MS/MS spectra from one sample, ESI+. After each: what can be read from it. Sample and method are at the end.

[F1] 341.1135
strong (>30%): 295.072 [C16H11N2O4+] 313.083 [C16H13N2O5+]
medium (5-30%): 96.044 [C5H6NO+] 133.029 [C8H5O2+] 135.044 [C8H7O2+] 137.059 [C8H9O2+] 148.039 [C8H6NO2+] 154.122 163.075 [C10H11O2+] 165.055 [C9H9O3+] 176.035 [C9H6NO3+] 177.055 [C10H9O3+] 239.081 [C14H11N2O2+] 285.081
weak (<5%): 209.070 [C13H9N2O+] 267.066 [C16H11O4+]
Which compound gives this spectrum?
Best ion formula, uncertain: C18H17N2O5+. Estimated probability 0.58. tR 328 s.

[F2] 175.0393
strong (>30%): 53.939 89.038 [C7H5+] 117.033 [C8H5O+]
medium (5-30%): 55.934 70.065 70.942 91.054 [C7H7+] 92.904 119.086 145.029 [C9H5O2+] 147.045 [C9H7O2+]
weak (<5%): 110.912
What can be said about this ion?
Ion formula C10H7O3+; adduct and structure open. Possibly formed in the source. Estimated probability 1.00. tR 327 s.

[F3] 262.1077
strong (>30%): 55.054 [C4H7+] 70.065 [C4H8N+] 98.060 [C5H8NO+] 137.060 [C8H9O2+] 163.039 [C9H7O3+] 165.055 [C9H9O3+] 231.090 [C13H13NO3+•] 247.085 [C13H13NO4+•]
medium (5-30%): 72.081 [C4H10N+] 95.049 [C6H7O+] 109.065 [C7H9O+] 132.081 [C9H10N+] 133.029 [C8H5O2+] 135.044 [C8H7O2+] 174.092 [C11H12NO+] 191.034 [C10H7O4+] 193.050 [C10H9O4+] 202.087 [C12H12NO2+] 204.102 [C12H14NO2+] 206.118 [C12H16NO2+] 234.113 [C13H16NO3+] 262.108 [precursor]
Which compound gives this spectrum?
Ion formula C14H16NO4+; adduct and structure open. Estimated probability 1.00. tR 335 s.

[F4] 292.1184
strong (>30%): 72.081 [C4H10N+] 98.060 [C5H8NO+]
medium (5-30%): 70.065 [C4H8N+] 100.075 [C5H10NO+] 109.089 163.039 [C9H7O3+] 165.055 [C9H9O3+] 190.026 205.050 [C11H9O4+]
weak (<5%): 114.055 [C5H8NO2+] 193.050 [C10H9O4+]
Identity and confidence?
C15H18NO5+; most likely C15H17NO5 as [M+H]+. No structure assigned. Estimated probability 0.88. tR 330 s.
Structure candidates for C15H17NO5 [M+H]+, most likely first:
  COc1cc(C2OC2C(=O)N2CCCC2)cc2c1OCO2 (in silico): 0.12
  none of these: 0.88

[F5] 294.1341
strong (>30%): 72.080 [C4H10N+] 98.059 [C5H8NO+] 131.012 163.039 [C9H7O3+] 191.033 [C10H7O4+] 208.037 [C10H8O5+•] 223.060 [C11H11O5+]
medium (5-30%): 70.065 [C4H8N+] 71.072 135.044 [C8H7O2+] 180.041
Which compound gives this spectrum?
Ion formula C15H20NO5+; adduct and structure open. Estimated probability 1.00. tR 330 s.

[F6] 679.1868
strong (>30%): 309.076 [C18H13O5+] 327.086 [C18H15O6+]
medium (5-30%): 285.076 [C16H13O5+] 297.076 [C17H13O5+] 351.086 [C20H15O6+] 357.096 [C19H17O7+] 375.086 [C22H15O6+] 393.097 [C22H17O7+] 411.107 [C22H19O8+] 429.118 [C22H21O9+] 453.118 [C24H21O9+] 471.128 [C24H23O10+] 497.107 [C25H21O11+] 515.117 [C25H23O12+] 533.127 [C25H25O13+]
weak (<5%): 365.102 [C21H17O6+]
Which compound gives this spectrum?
C31H35O17+; most likely C31H34O17 as [M+H]+. No structure assigned. Estimated probability 0.98. tR 333 s.

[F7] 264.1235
strong (>30%): 178.026 [C9H6O4+•] 193.050 [C10H9O4+]
medium (5-30%): 55.054 [C4H7+] 70.065 [C4H8N+] 72.081 [C4H10N+] 98.060 [C5H8NO+] 150.031
weak (<5%): 165.055 [C9H9O3+]
What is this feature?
C14H18NO4+; most likely C14H17NO4 as [M+H]+. No structure assigned. Likely class: Cinnamic acids and derivatives. Estimated probability 0.99. tR 331 s.

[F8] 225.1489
strong (>30%): 71.049 [C4H7O+] 99.044 [C5H7O2+] 107.085 [C8H11+]
medium (5-30%): 55.054 [C4H7+] 57.070 [C4H9+] 67.054 [C5H7+] 69.069 [C5H9+] 79.054 [C6H7+] 81.070 [C6H9+] 93.069 [C7H9+] 95.085 [C7H11+] 97.064 [C6H9O+] 105.070 [C8H9+] 109.064 [C7H9O+] 121.102 [C9H13+] 123.080 [C8H11O+] 123.117 [C9H15+] 145.109 149.096 [C10H13O+]
Best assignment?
Ion formula C13H21O3+; adduct and structure open. This ion alone may not settle the call. Estimated probability 0.97. tR 335 s.

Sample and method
Source: Piper
Mass spectrometer: Orbitrap ID-X
Preparation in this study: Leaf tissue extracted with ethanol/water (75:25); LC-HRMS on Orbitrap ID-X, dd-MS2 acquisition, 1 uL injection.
Material: leaf
Extract: ethanol/water 75:25
Method: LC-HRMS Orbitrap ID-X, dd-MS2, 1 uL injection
Data set: Piper Plants LC-HRMS Screening
